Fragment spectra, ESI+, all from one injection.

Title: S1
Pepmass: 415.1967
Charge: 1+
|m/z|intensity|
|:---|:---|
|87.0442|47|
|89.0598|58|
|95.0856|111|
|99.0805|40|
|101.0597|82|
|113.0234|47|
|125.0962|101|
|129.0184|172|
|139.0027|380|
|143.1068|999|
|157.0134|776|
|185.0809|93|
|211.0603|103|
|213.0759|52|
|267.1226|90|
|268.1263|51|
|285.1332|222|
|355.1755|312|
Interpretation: Ion formula C20H31O9+; adduct and structure open. Likely class: Carboxylic acids and derivatives. RT 9.3 min.
Peaks: 355.1755 C18H27O7+ loss of C2H4O2 | 285.1332 C14H21O6+ | 267.1226 C14H19O5+ | 213.0759 C10H13O5+ | 211.0603 C10H11O5+ | 185.0809 C9H13O4+ | 157.0134 C6H5O5+ | 143.1068 C8H15O2+ | 129.0184 C5H5O4+ | 125.0962 C8H13O+ | 113.0234 C5H5O3+ | 101.0597 C5H9O2+ | 95.0856 C7H11+ | 89.0598 C4H9O2+ | 87.0442 C4H7O2+

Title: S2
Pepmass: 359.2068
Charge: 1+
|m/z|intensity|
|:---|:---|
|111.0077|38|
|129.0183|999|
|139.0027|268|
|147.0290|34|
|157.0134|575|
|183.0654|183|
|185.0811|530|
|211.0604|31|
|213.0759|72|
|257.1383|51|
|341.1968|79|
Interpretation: Ion formula C18H31O7+; adduct and structure open. Likely class: Carboxylic acids and derivatives. RT 9.3 min.
Peaks: 341.1968 C18H29O6+ loss of H2O | 257.1383 C13H21O5+ | 213.0759 C10H13O5+ | 185.0811 C9H13O4+ | 183.0654 C9H11O4+ | 157.0134 C6H5O5+ | 129.0183 C5H5O4+

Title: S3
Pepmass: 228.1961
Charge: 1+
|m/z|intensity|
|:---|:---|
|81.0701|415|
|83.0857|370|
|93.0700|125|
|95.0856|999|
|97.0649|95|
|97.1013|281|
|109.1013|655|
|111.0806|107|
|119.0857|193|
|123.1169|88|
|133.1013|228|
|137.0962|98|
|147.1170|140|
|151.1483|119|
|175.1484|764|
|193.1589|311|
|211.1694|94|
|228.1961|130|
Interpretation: Ion formula C13H26NO2+; adduct and structure open. Likely class: Fatty Acyls. RT 9.4 min.
Peaks: 228.1961 precursor | 211.1694 C13H23O2+ loss of NH3 | 193.1589 C13H21O+ loss of H2O + NH3 | 175.1484 C13H19+ loss of 2 H2O + NH3 | 151.1483 C11H19+ loss of C2H7NO2 | 147.1170 C11H15+ loss of C2H11NO2 | 133.1013 C10H13+ loss of C3H13NO2 | 123.1169 C9H15+ | 119.0857 C9H11+ | 111.0806 C7H11O+ | 109.1013 C8H13+ | 97.1013 C7H13+ | 97.0649 C6H9O+ | 95.0856 C7H11+ | 93.0700 C7H9+ | 83.0857 C6H11+ | 81.0701 C6H9+

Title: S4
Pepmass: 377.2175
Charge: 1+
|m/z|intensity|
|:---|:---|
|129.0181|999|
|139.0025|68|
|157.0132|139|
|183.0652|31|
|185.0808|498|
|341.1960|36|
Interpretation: C18H33O8+; most likely C18H32O8 as [M+H]+. No structure assigned. Likely class: Carboxylic acids and derivatives. RT 9.4 min.
Peaks: 185.0808 C9H13O4+ | 157.0132 C6H5O5+ | 129.0181 C5H5O4+

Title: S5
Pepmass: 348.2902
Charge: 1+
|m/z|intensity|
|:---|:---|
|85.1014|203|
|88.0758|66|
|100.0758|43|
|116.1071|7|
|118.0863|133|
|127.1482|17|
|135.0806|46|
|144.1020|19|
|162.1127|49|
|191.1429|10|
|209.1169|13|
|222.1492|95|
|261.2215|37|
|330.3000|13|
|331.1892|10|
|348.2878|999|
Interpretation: Unknown. RT 9.4 min.

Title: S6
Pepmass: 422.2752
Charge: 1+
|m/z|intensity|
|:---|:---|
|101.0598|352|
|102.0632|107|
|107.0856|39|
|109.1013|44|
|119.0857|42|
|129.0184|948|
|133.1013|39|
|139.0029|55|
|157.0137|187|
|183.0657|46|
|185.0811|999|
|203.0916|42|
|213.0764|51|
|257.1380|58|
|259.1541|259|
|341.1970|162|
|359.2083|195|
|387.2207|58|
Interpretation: C20H40NO8+; most likely C20H36O8 as [M+NH4]+. No structure assigned. Likely class: Carboxylic acids and derivatives. RT 9.4 min.
Peaks: 341.1970 C18H29O6+ loss of C2H11NO2 | 259.1541 C13H23O5+ | 213.0764 C10H13O5+ | 203.0916 C9H15O5+ | 185.0811 C9H13O4+ | 183.0657 C9H11O4+ | 157.0137 C6H5O5+ | 129.0184 C5H5O4+ | 119.0857 C9H11+ | 109.1013 C8H13+ | 101.0598 C5H9O2+

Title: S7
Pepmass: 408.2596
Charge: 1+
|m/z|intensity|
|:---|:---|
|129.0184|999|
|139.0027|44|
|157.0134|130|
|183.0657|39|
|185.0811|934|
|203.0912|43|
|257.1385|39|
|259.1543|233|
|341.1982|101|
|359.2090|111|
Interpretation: C19H38NO8+; most likely C19H34O8 as [M+NH4]+. No structure assigned. Likely class: Carboxylic acids and derivatives. RT 9.4 min.
Peaks: 259.1543 C13H23O5+ | 203.0912 C9H15O5+ | 185.0811 C9H13O4+ | 157.0134 C6H5O5+ | 129.0184 C5H5O4+

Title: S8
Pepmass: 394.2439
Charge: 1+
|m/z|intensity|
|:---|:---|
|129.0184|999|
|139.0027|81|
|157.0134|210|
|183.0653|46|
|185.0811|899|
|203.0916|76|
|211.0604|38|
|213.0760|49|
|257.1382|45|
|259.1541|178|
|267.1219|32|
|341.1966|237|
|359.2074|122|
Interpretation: C18H36NO8+; most likely C18H32O8 as [M+NH4]+. No structure assigned. Likely class: Carboxylic acids and derivatives. RT 9.5 min.
Peaks: 359.2074 C18H31O7+ loss of H2O + NH3 | 341.1966 C18H29O6+ loss of 2 H2O + NH3 | 259.1541 C13H23O5+ | 213.0760 C10H13O5+ | 203.0916 C9H15O5+ | 185.0811 C9H13O4+ | 183.0653 C9H11O4+ | 157.0134 C6H5O5+ | 129.0184 C5H5O4+

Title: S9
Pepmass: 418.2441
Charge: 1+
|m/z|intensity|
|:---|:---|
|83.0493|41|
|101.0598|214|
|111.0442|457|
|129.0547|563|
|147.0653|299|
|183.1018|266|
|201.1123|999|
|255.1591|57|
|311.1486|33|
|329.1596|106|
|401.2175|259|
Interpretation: Formula C20H32O8, ion [M+NH4]+. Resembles (AA-BD)2 cylic (C1CCCOC(=O)CCCCC(=O)OCCCCOC(=O)CCCCC(=O)O1) but not peak for peak; possibly an isomer. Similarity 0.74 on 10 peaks. RT 9.5 min.
Peaks: 401.2175 C20H33O8+ loss of NH3 | 255.1591 C14H23O4+ | 201.1123 C10H17O4+ | 183.1018 C10H15O3+ | 147.0653 C6H11O4+ | 129.0547 C6H9O3+ | 111.0442 C6H7O2+ | 101.0598 C5H9O2+ | 83.0493 C5H7O+

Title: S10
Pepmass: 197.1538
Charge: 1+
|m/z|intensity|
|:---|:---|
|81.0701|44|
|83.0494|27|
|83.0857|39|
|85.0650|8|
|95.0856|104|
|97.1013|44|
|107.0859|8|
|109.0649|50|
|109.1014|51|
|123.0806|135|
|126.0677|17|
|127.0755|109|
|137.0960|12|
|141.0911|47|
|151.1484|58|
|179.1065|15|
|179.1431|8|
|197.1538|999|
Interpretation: Ion formula C12H21O2+; adduct and structure open. RT 9.6 min.
Peaks: 197.1538 precursor | 179.1431 C12H19O+ loss of H2O | 151.1484 C11H19+ loss of CH2O2 | 141.0911 C8H13O2+ loss of C4H8 | 137.0960 C9H13O+ loss of C3H8O | 127.0755 C7H11O2+ loss of C5H10 | 123.0806 C8H11O+ loss of C4H10O | 109.1014 C8H13+ loss of C4H8O2 | 109.0649 C7H9O+ loss of C5H12O | 107.0859 C8H11+ loss of C4H10O2 | 97.1013 C7H13+ | 95.0856 C7H11+ | 85.0650 C5H9O+ | 83.0857 C6H11+ | 83.0494 C5H7O+ | 81.0701 C6H9+

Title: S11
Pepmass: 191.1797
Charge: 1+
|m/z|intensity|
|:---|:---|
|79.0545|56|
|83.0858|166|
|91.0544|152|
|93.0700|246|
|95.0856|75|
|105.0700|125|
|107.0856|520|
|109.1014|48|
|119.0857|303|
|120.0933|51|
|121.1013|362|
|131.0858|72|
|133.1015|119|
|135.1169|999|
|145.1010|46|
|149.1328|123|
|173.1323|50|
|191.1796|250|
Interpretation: Ion formula C14H23+; adduct and structure open. RT 9.7 min.
Peaks: 191.1796 precursor | 149.1328 C11H17+ loss of C3H6 | 135.1169 C10H15+ loss of C4H8 | 133.1015 C10H13+ loss of C4H10 | 121.1013 C9H13+ loss of C5H10 | 119.0857 C9H11+ loss of C5H12 | 109.1014 C8H13+ loss of C6H10 | 107.0856 C8H11+ loss of C6H12 | 105.0700 C8H9+ loss of C6H14 | 95.0856 C7H11+ loss of C7H12 | 93.0700 C7H9+ loss of C7H14 | 91.0544 C7H7+ | 83.0858 C6H11+ | 79.0545 C6H7+

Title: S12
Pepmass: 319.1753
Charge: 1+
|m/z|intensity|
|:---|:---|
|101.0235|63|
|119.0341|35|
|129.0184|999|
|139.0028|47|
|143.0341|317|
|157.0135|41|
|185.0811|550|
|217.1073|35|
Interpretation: C15H27O7+; most likely C15H26O7 as [M+H]+. No structure assigned. Likely class: Carboxylic acids and derivatives. RT 9.8 min.
Candidates for C15H26O7 [M+H]+, with the chance of each: 0.12 CCCCOC(=O)CC(O)(CC(=O)OCCCC)C(=O)OC (in silico) | 0.07 CCCCOC(=O)CC(O)(CC(=O)OC)C(=O)OCCCC (in silico) | 0.03 CCCCOC(CC(=O)OC)(CC(=O)OCCC)C(=O)OC | 0.78 other
Peaks: 185.0811 C9H13O4+ | 157.0135 C6H5O5+ | 143.0341 C6H7O4+ | 129.0184 C5H5O4+ | 101.0235 C4H5O3+

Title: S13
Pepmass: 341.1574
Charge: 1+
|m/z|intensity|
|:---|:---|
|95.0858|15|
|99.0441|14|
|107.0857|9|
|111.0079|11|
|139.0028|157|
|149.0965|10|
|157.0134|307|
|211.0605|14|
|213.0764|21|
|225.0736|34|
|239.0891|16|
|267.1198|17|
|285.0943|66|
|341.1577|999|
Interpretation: C15H26NaO7+; most likely C15H26O7 as [M+Na]+. No structure assigned. This ion alone may not settle the call. RT 9.8 min.
Peaks: 341.1577 precursor | 285.0943 C11H18NaO7+ loss of C4H8 | 267.1198 C12H20NaO5+ loss of C3H6O2 | 239.0891 C10H16NaO5+ | 225.0736 C9H14NaO5+ | 213.0764 C10H13O5+ | 157.0134 C6H5O5+ | 99.0441 C5H7O2+ | 95.0858 C7H11+

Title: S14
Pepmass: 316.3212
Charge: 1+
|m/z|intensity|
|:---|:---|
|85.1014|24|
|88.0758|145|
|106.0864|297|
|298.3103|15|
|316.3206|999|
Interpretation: Ion formula C19H42NO2+; adduct and structure open. RT 9.8 min.
Peaks: 316.3206 precursor | 298.3103 C19H40NO+ loss of H2O | 85.1014 C6H13+

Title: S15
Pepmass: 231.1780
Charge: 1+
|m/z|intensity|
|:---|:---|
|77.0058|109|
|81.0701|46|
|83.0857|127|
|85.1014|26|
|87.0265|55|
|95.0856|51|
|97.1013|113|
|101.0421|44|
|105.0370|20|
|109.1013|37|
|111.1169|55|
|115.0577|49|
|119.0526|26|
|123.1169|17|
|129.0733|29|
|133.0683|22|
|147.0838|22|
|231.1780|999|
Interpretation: C13H27OS+; most likely C13H26OS as [M+H]+. No structure assigned. RT 9.9 min.
Peaks: 231.1780 precursor | 147.0838 C7H15OS+ loss of C6H12 | 133.0683 C6H13OS+ loss of C7H14 | 129.0733 C7H13S+ | 123.1169 C9H15+ | 119.0526 C5H11OS+ | 115.0577 C6H11S+ | 111.1169 C8H15+ | 109.1013 C8H13+ | 105.0370 C4H9OS+ | 101.0421 C5H9S+ | 97.1013 C7H13+ | 95.0856 C7H11+ | 87.0265 C4H7S+ | 85.1014 C6H13+ | 83.0857 C6H11+ | 81.0701 C6H9+ | 77.0058 C2H5OS+

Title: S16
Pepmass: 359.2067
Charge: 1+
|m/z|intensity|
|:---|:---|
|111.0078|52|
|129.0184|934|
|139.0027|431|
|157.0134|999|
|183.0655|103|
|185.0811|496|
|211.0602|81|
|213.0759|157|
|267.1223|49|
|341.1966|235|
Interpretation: Ion formula C18H31O7+; adduct and structure open. Likely class: Carboxylic acids and derivatives. RT 10.0 min.
Peaks: 341.1966 C18H29O6+ loss of H2O | 213.0759 C10H13O5+ | 185.0811 C9H13O4+ | 183.0655 C9H11O4+ | 157.0134 C6H5O5+ | 129.0184 C5H5O4+ | 111.0078 C5H3O3+

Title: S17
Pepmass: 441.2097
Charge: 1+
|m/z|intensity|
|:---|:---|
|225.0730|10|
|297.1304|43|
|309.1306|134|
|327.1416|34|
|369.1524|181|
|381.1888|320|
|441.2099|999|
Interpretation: C20H34NaO9+; most likely C20H34O9 as [M+Na]+. No structure assigned. Likely class: Carboxylic acids and derivatives. RT 10.0 min.
Peaks: 441.2099 precursor | 381.1888 C18H30NaO7+ loss of C2H4O2 | 369.1524 C16H26NaO8+ loss of C4H8O | 327.1416 C14H24NaO7+ | 309.1306 C14H22NaO6+ | 297.1304 C13H22NaO6+

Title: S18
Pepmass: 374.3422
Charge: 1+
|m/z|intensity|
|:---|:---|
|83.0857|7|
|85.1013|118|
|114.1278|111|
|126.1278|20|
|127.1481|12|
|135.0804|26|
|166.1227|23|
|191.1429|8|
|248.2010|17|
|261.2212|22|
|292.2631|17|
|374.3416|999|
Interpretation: C25H44NO+; most likely C25H43NO as [M+H]+. No structure assigned. Likely class: Benzene and substituted derivatives. RT 10.0 min.
Peaks: 374.3416 precursor | 292.2631 C19H34NO+ loss of C6H10 | 261.2212 C18H29O+ | 248.2010 C16H26NO+ | 191.1429 C13H19O+ | 166.1227 C10H16NO+ | 135.0804 C9H11O+ | 127.1481 C9H19+ | 126.1278 C8H16N+ | 114.1278 C7H16N+ | 85.1013 C6H13+ | 83.0857 C6H11+

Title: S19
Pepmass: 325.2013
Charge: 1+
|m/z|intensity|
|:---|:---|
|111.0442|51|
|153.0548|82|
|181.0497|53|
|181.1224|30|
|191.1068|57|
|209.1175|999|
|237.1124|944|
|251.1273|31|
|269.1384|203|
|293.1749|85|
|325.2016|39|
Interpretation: Ion formula probably C18H29O5+. RT 10.1 min.
Peaks: 325.2016 precursor | 293.1749 C17H25O4+ loss of CH4O | 269.1384 C14H21O5+ loss of C4H8 | 237.1124 C13H17O4+ loss of C5H12O | 209.1175 C12H17O3+ | 191.1068 C12H15O2+ | 181.0497 C9H9O4+ | 153.0548 C8H9O3+ | 111.0442 C6H7O2+

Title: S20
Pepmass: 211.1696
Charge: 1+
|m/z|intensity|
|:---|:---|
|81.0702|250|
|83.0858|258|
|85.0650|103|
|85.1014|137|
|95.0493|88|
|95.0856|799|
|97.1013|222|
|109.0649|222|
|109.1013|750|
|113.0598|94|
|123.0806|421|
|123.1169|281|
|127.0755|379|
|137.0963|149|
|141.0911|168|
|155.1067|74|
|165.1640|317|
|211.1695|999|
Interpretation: C13H23O2+; most likely C13H22O2 as [M+H]+. No structure assigned. RT 10.1 min.
Peaks: 211.1695 precursor | 165.1640 C12H21+ loss of CH2O2 | 155.1067 C9H15O2+ loss of C4H8 | 141.0911 C8H13O2+ loss of C5H10 | 137.0963 C9H13O+ loss of C4H10O | 127.0755 C7H11O2+ loss of C6H12 | 123.1169 C9H15+ loss of C4H8O2 | 123.0806 C8H11O+ loss of C5H12O | 113.0598 C6H9O2+ loss of C7H14 | 109.1013 C8H13+ | 109.0649 C7H9O+ | 97.1013 C7H13+ | 95.0856 C7H11+ | 95.0493 C6H7O+ | 85.1014 C6H13+ | 85.0650 C5H9O+ | 83.0858 C6H11+ | 81.0702 C6H9+

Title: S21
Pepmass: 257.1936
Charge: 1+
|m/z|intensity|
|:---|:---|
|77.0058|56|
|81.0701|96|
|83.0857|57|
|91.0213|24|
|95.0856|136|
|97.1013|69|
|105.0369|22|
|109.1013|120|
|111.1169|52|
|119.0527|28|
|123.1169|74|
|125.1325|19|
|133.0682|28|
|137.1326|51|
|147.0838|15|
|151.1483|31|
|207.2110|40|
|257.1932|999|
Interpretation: C15H29OS+; most likely C15H28OS as [M+H]+. No structure assigned. RT 10.2 min.
Peaks: 257.1932 precursor | 207.2110 C15H27+ loss of H2OS | 151.1483 C11H19+ | 147.0838 C7H15OS+ | 137.1326 C10H17+ | 133.0682 C6H13OS+ | 125.1325 C9H17+ | 123.1169 C9H15+ | 119.0527 C5H11OS+ | 111.1169 C8H15+ | 109.1013 C8H13+ | 105.0369 C4H9OS+ | 97.1013 C7H13+ | 95.0856 C7H11+ | 91.0213 C3H7OS+ | 83.0857 C6H11+ | 81.0701 C6H9+ | 77.0058 C2H5OS+

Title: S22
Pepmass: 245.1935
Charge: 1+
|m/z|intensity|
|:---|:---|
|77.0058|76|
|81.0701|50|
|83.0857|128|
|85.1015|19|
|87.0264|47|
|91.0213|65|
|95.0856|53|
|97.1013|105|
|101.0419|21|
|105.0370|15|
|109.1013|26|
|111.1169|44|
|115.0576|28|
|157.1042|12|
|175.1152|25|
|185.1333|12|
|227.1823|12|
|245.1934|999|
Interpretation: C14H29OS+; most likely C14H28OS as [M+H]+. No structure assigned. RT 10.3 min.
Peaks: 245.1934 precursor | 227.1823 C14H27S+ loss of H2O | 175.1152 C9H19OS+ loss of C5H10 | 157.1042 C9H17S+ loss of C5H12O | 115.0576 C6H11S+ | 111.1169 C8H15+ | 109.1013 C8H13+ | 105.0370 C4H9OS+ | 101.0419 C5H9S+ | 97.1013 C7H13+ | 95.0856 C7H11+ | 91.0213 C3H7OS+ | 87.0264 C4H7S+ | 85.1015 C6H13+ | 83.0857 C6H11+ | 81.0701 C6H9+ | 77.0058 C2H5OS+

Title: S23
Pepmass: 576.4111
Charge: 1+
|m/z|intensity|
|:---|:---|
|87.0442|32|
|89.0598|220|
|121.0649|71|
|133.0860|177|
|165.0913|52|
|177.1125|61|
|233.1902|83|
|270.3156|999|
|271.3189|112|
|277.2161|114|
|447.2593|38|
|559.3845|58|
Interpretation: Ion formula C30H58NO9+; adduct and structure open. RT 10.4 min.
Peaks: 559.3845 C30H55O9+ loss of NH3 | 277.2161 C18H29O2+ | 270.3156 C18H40N+ | 233.1902 C16H25O+ | 177.1125 C8H17O4+ | 165.0913 C10H13O2+ | 133.0860 C6H13O3+ | 121.0649 C8H9O+ | 89.0598 C4H9O2+

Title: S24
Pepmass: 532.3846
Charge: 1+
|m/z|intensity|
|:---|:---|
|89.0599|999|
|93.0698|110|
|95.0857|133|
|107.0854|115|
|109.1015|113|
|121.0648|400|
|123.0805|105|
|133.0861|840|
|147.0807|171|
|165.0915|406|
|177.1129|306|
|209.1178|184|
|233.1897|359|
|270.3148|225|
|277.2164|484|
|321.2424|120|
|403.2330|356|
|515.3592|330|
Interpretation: Ion formula C28H54NO8+; adduct and structure open. Likely class: Benzene and substituted derivatives. RT 10.4 min.
Peaks: 515.3592 C28H51O8+ loss of NH3 | 403.2330 C20H35O8+ | 277.2164 C18H29O2+ | 270.3148 C18H40N+ | 233.1897 C16H25O+ | 209.1178 C12H17O3+ | 165.0915 C10H13O2+ | 147.0807 C10H11O+ | 123.0805 C8H11O+ | 121.0648 C8H9O+ | 109.1015 C8H13+ | 107.0854 C8H11+ | 95.0857 C7H11+ | 93.0698 C7H9+

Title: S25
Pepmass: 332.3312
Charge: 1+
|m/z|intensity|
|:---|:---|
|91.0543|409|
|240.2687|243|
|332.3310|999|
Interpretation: Benzyl-dimethyl-tetradecylammonium, CCCCCCCCCCCCCC[N+](C)(C)Cc1ccccc1 or a close isomer (C23H42N, [M]+). Likely class: Benzene and substituted derivatives. RT 10.4 min.
Candidates for C23H42N [M]+, with the chance of each: 0.99 Benzyl-dimethyl-tetradecylammonium, CCCCCCCCCCCCCC[N+](C)(C)Cc1ccccc1 | 0.01 other
Peaks: 332.3310 precursor | 240.2687 C16H34N+ loss of C7H8 | 91.0543 C7H7+

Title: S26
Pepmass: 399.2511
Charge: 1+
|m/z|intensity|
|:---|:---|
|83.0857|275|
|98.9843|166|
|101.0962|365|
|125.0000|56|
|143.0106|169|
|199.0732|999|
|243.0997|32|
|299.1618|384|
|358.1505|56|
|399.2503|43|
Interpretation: Level 2: Tri(butoxyethyl)phosphate | C18H39O7P | [M+H]+ | CCCCOCCOP(=O)(OCCOCCCC)OCCOCCCC. Compound class: Organic acids and derivatives > Organic phosphoric acids and derivatives. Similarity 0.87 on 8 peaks. RT 10.4 min.
Peaks: 399.2503 precursor | 299.1618 C12H28O6P+ (*OP(=O)(OCCOCCCC)OCCOCCCC) | 243.0997 C8H20O6P+ | 199.0732 C6H16O5P+ | 143.0106 C2H8O5P+ | 125.0000 C2H6O4P+ | 101.0962 C6H13O+ (*CCOCCCC) | 98.9843 H4O4P+ | 83.0857 C6H11+

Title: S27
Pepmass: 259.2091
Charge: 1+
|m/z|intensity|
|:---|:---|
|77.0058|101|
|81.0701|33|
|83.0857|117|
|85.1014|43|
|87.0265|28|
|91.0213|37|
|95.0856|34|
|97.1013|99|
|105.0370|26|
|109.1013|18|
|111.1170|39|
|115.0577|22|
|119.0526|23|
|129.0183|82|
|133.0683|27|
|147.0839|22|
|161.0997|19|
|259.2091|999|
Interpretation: C15H31OS+; most likely C15H30OS as [M+H]+. No structure assigned. RT 10.5 min.
Peaks: 259.2091 precursor | 161.0997 C8H17OS+ loss of C7H14 | 147.0839 C7H15OS+ | 133.0683 C6H13OS+ | 119.0526 C5H11OS+ | 115.0577 C6H11S+ | 111.1170 C8H15+ | 109.1013 C8H13+ | 105.0370 C4H9OS+ | 97.1013 C7H13+ | 95.0856 C7H11+ | 91.0213 C3H7OS+ | 87.0265 C4H7S+ | 85.1014 C6H13+ | 83.0857 C6H11+ | 81.0701 C6H9+ | 77.0058 C2H5OS+

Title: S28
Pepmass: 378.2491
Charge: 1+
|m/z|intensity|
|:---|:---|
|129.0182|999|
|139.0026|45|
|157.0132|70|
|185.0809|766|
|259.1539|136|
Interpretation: [M+NH4]+, C18H32O7, CCCCOC(=O)CC(O)(CC(=O)OCCCC)C(=O)OCCCC, Tributyl citrate [level 2] Regioisomers cannot be ruled out by MS2. RT 10.6 min.
Peaks: 259.1539 C13H23O5+ | 185.0809 C9H13O4+ | 157.0132 C6H5O5+ | 129.0182 C5H5O4+

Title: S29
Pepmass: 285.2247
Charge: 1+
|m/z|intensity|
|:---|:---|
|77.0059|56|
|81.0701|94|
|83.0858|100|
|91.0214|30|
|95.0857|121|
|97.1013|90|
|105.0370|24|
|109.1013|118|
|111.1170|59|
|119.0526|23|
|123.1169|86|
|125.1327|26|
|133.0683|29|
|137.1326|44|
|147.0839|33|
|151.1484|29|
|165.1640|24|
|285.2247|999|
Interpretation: C17H33OS+; most likely C17H32OS as [M+H]+. No structure assigned. RT 10.7 min.
Peaks: 285.2247 precursor | 165.1640 C12H21+ | 151.1484 C11H19+ | 147.0839 C7H15OS+ | 137.1326 C10H17+ | 133.0683 C6H13OS+ | 125.1327 C9H17+ | 123.1169 C9H15+ | 119.0526 C5H11OS+ | 111.1170 C8H15+ | 109.1013 C8H13+ | 105.0370 C4H9OS+ | 97.1013 C7H13+ | 95.0857 C7H11+ | 91.0214 C3H7OS+ | 83.0858 C6H11+ | 81.0701 C6H9+ | 77.0059 C2H5OS+

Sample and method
Species named by the depositors: Coral reef
Setting: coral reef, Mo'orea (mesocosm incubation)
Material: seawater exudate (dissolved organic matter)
Title: IIN - Coral Reef Metabolites Moorea
